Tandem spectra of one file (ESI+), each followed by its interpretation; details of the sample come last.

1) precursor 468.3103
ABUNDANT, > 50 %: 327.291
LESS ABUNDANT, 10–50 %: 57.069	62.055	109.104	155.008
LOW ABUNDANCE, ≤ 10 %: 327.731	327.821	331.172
lysophosphatidylethanolamine; LPE 17:0; C22H46NO7P; [M+H]+. Eluted at 26.7 min.
Peak formulas, by exact mass: 327.291: C20H39O3+ | 57.069: C4H9+

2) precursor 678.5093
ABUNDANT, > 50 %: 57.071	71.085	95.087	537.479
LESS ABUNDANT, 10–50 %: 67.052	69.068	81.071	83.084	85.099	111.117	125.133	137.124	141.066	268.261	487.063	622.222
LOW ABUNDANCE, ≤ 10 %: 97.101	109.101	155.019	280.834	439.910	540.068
Lipid: PE 31:0 (C36H72NO8P, [M+H]+). Eluted at 26.8 min.
Peak formulas, by exact mass: 268.261: C17H34NO+ | 141.066: C4H14O3P+ | 125.133: C9H17+ | 111.117: C8H15+ | 109.101: C8H13+ | 95.087: C7H11+ | 85.099: C6H13+ | 83.084: C6H11+ | 81.071: C6H9+ | 71.085: C5H11+ | 69.068: C5H9+ | 57.071: C4H9+

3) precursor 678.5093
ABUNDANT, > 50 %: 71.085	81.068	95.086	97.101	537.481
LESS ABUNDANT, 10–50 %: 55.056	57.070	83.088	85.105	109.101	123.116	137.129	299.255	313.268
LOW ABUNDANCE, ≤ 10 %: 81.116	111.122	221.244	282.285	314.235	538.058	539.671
[M+H]+ of PE 31:0, C36H72NO8P (rule-based lipid annotation). Eluted at 26.7 min.
Peak formulas, by exact mass: 314.235: C17H32NO4+ | 299.255: C18H35O3+ | 123.116: C9H15+ | 109.101: C8H13+ | 97.101: C7H13+ | 95.086: C7H11+ | 81.068: C6H9+ | 71.085: C5H11+ | 57.070: C4H9+

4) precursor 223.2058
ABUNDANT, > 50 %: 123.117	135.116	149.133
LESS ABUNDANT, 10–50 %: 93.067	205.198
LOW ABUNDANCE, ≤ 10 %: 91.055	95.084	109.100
The ion is C15H27O+. Confidence 1.00. Eluted at 26.6 min.
Peak formulas, by exact mass: 149.133: C11H17+ loss of C4H10O | 135.116: C10H15+ loss of C5H12O | 123.117: C9H15+ | 109.100: C8H13+ | 95.084: C7H11+ | 91.055: C7H7+

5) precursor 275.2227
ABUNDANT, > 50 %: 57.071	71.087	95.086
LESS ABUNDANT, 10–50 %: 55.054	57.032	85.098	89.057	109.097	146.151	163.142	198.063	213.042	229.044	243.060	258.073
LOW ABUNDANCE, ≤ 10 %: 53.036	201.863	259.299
[M+H]+ of MG 12:0, C15H30O4. Confidence 1.00. Eluted at 26.6 min.
Peak formulas, by exact mass: 95.086: C7H11+ | 71.087: C5H11+ | 57.071: C4H9+ | 57.032: C3H5O+ | 55.054: C4H7+

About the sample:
Species: Nocardia sp.
Mass spectrometer: 6530A Q-TOF LC/MS
Latitude and longitude as deposited: 26.59 N, 102.03 W
Strain: CC227C
Study: Mexican Actinobacterial Isolates
Keywords: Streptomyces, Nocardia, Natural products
